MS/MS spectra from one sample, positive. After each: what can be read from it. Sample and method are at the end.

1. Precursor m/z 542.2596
5-30% | 133.064 [C9H9O+] 134.070 171.080 [C12H11O+] 175.071 187.075 [C12H11O2+] 189.092 203.106 [C13H15O2+] 221.127 267.160 [C15H23O4+] 283.132 [C18H19O3+] 317.118 328.161 342.258 346.174 363.181 [C20H27O6+] 389.185 [C21H27NO6+•]
>30% | 137.059 [C8H9O2+] 163.075 [C10H11O2+] 181.047 295.133 [C19H19O3+] 327.160 345.168 [C20H25O5+]
-> Ion formula C26H40NO11+; adduct and structure open. It comes off at 184 s.

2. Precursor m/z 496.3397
<5% | 87.100 99.056 105.073 109.098 120.095 163.015 [C5H8O4P+] 267.158 275.126 [C9H24O7P+] 279.289 349.237 368.193 386.214 413.342 453.357 459.273
5-30% | 124.998 185.075 362.788 478.336
>30% | 104.107 [C5H14NO+] 184.074 [C5H15NO4P+] 496.340 [precursor]
-> LPC 16:0, C24H50NO7P, [M+H]+; lysophosphatidylcholine by its class-specific fragments. It comes off at 363 s.

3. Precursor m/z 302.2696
5-30% | 86.063 94.064 [C6H8N+] 95.087 97.066 [C6H9O+] 98.097 [C6H12N+] 127.074 137.060 137.133 [C10H17+] 139.113 183.179 200.203 234.221 [C16H28N+ loss of CH8O3] 236.237 [C16H30N+ loss of CH6O3] 246.220 248.236 249.220 266.281 267.251 282.157 284.260 [C17H34NO2+ loss of H2O]
>30% | 266.247 [C17H32NO+ loss of 2 H2O] 302.271 [precursor]
-> Ion formula C17H36NO3+; adduct and structure open. It comes off at 283 s.
Chance of each structure for C17H35NO3 [M+H]+: 2-(hydroxymethyl)-6-undecylpiperidine-3,4-diol, CCCCCCCCCCCC1CC(O)C(O)C(CO)N1 (4%) | 2-dodecyl-5-(hydroxymethyl)pyrrolidine-3,4-diol, CCCCCCCCCCCCC1NC(CO)C(O)C1O (4%) | 2-(1-hydroxytridecyl)pyrrolidine-3,4-diol, CCCCCCCCCCCCC(O)C1NCC(O)C1O (3%) | other (89%)

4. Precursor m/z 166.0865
<5% | 76.086 122.084 125.060 [C7H9O2+ loss of C2H3N] 144.005
5-30% | 84.963 93.056 103.052 108.104 121.085 123.043 [C7H7O2+ loss of C2H5N] 131.049 [C9H7O+ loss of H2O + NH3] 132.901 135.892 137.965 142.971 149.062 151.011
>30% | 120.081 [C8H10N+ loss of CH2O2] 166.087 [precursor]
-> Likely formula C9H11NO2 ([M+H]+, ion C9H12NO2+). It comes off at 48 s.

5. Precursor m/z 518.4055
5-30% | 94.856 97.100 [C7H13+] 107.085 [C8H11+] 123.116 [C9H15+] 161.095 171.100 181.015 189.113 [C9H17O4+] 227.178 228.038 229.130 236.218 246.140 276.311 314.280 463.325
>30% | 125.097 [C8H13O+] 227.129 245.140 [C15H19NO2+•] 313.276 483.369 [C28H51O6+ loss of H2O + NH3] 484.374
-> Ion formula C28H56NO7+; adduct and structure open. Class: Glycerolipids. It comes off at 486 s.

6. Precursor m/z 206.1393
5-30% | 97.103 107.084 116.966 121.102 125.095 [C8H13O+ loss of CH7NO3] 131.085 131.908 141.088 150.057 153.094 157.018 159.120 163.064 176.988 184.930 188.074 188.811 190.115 196.086 206.139 [precursor]
>30% | 171.101 [C9H15O3+ loss of H2O + NH3] 189.112 [C9H17O4+ loss of NH3]
-> Ion formula C9H20NO4+; adduct and structure open. It comes off at 192 s.

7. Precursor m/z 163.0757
<5% | 104.089 106.859 120.087 137.016 147.118
5-30% | 105.060 106.035
>30% | 105.033 [C7H5O+ loss of C3H6O] 163.075 [precursor]
-> Likely formula C10H10O2 ([M+H]+, ion C10H11O2+). It comes off at 381 s.
Chance of each structure for C10H10O2 [M+H]+: Allyl benzoate, C=CCOC(=O)c1ccccc1 (27%) | Benzoylacetone, CC(=O)CC(=O)c1ccccc1 (14%) | 1-(7-methoxycyclohepta-1,3,4,6-tetraen-1-yl)ethanone, COC1=CC=C=CC=C1C(C)=O (6%) | other (53%)

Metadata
Source: Homo sapiens
Mass spectrometer: maXis
Study design: Skin swabs from a single volunteer were collected at psoriasis lesions and at nearby healthy skin to compare skin metabolites. The design is a pilot observational comparison of lesional versus healthy skin, with blanks and empty swabs.
This injection: method: C18 reverse phase, ESI positive, maXis; material: skin swab; clinical group: healthy; extract: ethanol-water (1:1)
Data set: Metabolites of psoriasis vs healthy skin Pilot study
